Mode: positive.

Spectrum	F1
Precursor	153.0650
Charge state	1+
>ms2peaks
70.0281,2 [C3H4NO+]
80.0488,3 [C5H6N+]
82.0644,2 [C5H8N+]
84.0437,3 [C4H6NO+]
84.9590,5
96.0436,4 [C5H6NO+]
110.0592,22 [C6H8NO+]
122.0229,4 [C6H4NO2+]
126.0542,29 [C6H8NO2+]
153.0650,100 [C7H9N2O2+ precursor]
Result: [M+H]+ of C7H8N2O2: N1-Methyl-2-pyridone-5-carboxamide, Cn1cc(C(N)=O)ccc1=O. RT 4.1 min.
Ranked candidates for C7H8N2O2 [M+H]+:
- N1-Methyl-2-pyridone-5-carboxamide, Cn1cc(C(N)=O)ccc1=O, p=94%
- none of these, p=6%

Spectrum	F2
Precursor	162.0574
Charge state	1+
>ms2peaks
55.0174,13 [C3H3O+]
58.0646,100 [C3H8N+]
58.9945,77 [C2H3S+]
73.0100,52 [C3H5S+]
86.9892,25 [C3H3OS+]
99.0255,25 [C5H7S+]
104.9996,10 [C3H5O2S+]
116.0519,15 [C5H10NS+]
127.0174,10
145.0308,18 [C6H9O2S+]
Result: C6H12NO2S+; most likely C6H11NO2S as [M+H]+. No structure assigned. Likely class: Carboxylic acids and derivatives. RT 4.2 min.
Ranked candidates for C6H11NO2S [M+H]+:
- CC1(C)NC(C(=O)O)CS1, p=29%
- 2-ethyl-1,3-thiazolidine-4-carboxylic acid, CCC1NC(C(=O)O)CS1, p=24%
- 6-methylthiomorpholine-3-carboxylic acid, CC1CNC(C(=O)O)CS1, p=4%
- none of these, p=43%

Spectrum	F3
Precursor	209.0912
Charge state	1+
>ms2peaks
74.0233,35 [C2H4NO2+]
94.0647,100 [C6H8N+ (piece *c1ccccc1N)]
99.0072,14 [C4H3O3+]
118.0646,46 [C8H8N+]
120.0439,44 [C7H6NO+ (piece *C(=O)c1ccccc1N)]
132.0438,17 [C8H6NO+]
136.0751,37 [C8H10NO+ (piece *CC(=O)c1ccccc1N)]
146.0594,88 [C9H8NO+]
150.0544,18 [C8H8NO2+]
174.0543,35 [C10H8NO2+]
Result: Putatively Kynurenine (C10H12N2O3, [M+H]+): Nc1ccccc1C(=O)CC(N)C(=O)O. RT 4.5 min.

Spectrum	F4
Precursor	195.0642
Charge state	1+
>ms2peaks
65.0380,41 [C5H5+]
84.9590,61
91.0535,33 [C7H7+]
93.0328,59 [C6H5O+]
111.0433,85 [C6H7O2+]
125.0589,89 [C7H9O2+]
138.0654,56
149.0590,45 [C9H9O2+]
153.0539,100 [C8H9O3+]
166.9451,32
Result: C10H11O4+; most likely C10H10O4 as [M+H]+. No structure assigned. RT 4.4 min.
Ranked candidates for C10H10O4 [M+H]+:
- Vanillin acetate, COc1cc(C=O)ccc1OC(C)=O, p=11%
- 3-acetyl-4-hydroxy-5-methoxybenzaldehyde, COc1cc(C=O)cc(C(C)=O)c1O, p=7%
- none of these, p=82%

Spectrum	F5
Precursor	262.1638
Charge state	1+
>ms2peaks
59.0489,9 [C3H7O+]
60.0805,9 [C3H10N+]
85.0279,100 [C4H5O2+]
144.1012,3
145.0488,12 [C6H9O4+]
176.0811,7
262.1641,26 [C12H24NO5+ precursor]
Result: Fragments are those of a acylcarnitine. Mass fits CAR 5:0;O, C12H23NO5, as [M+H]+. Only the carbons, unsaturation and extra oxygens of the chain are known. RT 4.1 min.

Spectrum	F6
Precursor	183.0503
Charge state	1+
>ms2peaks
56.9643,16
69.0441,13 [C3H5N2+]
112.0496,23 [C4H6N3O+]
132.9018,16
140.0446,36 [C5H6N3O2+]
154.9066,20
166.0238,26 [C6H4N3O3+]
168.0269,13 [C5H4N4O3+•]
169.0338,16 [C5H5N4O3+]
183.0503,100 [C6H7N4O3+ precursor]
Result: C6H7N4O3+; most likely C6H6N4O3 as [M+H]+. No structure assigned. RT 4.4 min.
Ranked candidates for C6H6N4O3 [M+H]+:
- 7-Methyluric acid, Cn1c(=O)[nH]c2[nH]c(=O)[nH]c(=O)c21, p=46%
- 8-methoxy-3,7-dihydropurine-2,6-dione, COc1nc2[nH]c(=O)[nH]c(=O)c2[nH]1, p=11%
- 7-methoxy-3H-purine-2,6-dione, COn1cnc2[nH]c(=O)[nH]c(=O)c21, p=4%
- 2-methoxy-7,9-dihydro-1H-purine-6,8-dione, COc1nc2[nH]c(=O)[nH]c2c(=O)[nH]1, p=4%
- COc1[nH]c(=O)nc2[nH]c(=O)[nH]c12 (in silico), p=3%
- none of these, p=32%

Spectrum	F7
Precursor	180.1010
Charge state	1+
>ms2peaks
56.9643,2
80.0488,3 [C5H6N+]
93.0565,12 [C6H7N+•]
108.0433,3 [C6H6NO+]
108.0799,71 [C7H10N+]
134.0955,7 [C9H12N+]
135.1033,5
148.0385,3
180.1010,100 [C10H14NO2+ precursor]
Result: C10H14NO2+; most likely C10H13NO2 as [M+H]+. No structure assigned. RT 4.3 min.

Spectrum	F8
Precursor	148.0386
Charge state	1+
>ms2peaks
65.0380,56 [C5H5+]
84.0802,8
92.0487,31 [C6H6N+]
95.0484,7
106.0725,8
120.0299,8
120.0435,18 [C7H6NO+]
120.0797,9
130.0280,8
148.0383,100 [C8H6NO2+ precursor]
Result: Ion formula C8H6NO2+; adduct and structure open. RT 4.3 min.

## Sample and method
Species: Homo sapiens
Mass spectrometer: Orbitrap Fusion Lumos
Study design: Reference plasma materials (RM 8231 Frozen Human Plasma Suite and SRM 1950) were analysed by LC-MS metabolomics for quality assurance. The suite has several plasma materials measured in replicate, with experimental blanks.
Extract: cold ethanol protein precipitation
Method: C18 HSS T3, positive mode
Material: plasma (NIST SRM 1950)
Data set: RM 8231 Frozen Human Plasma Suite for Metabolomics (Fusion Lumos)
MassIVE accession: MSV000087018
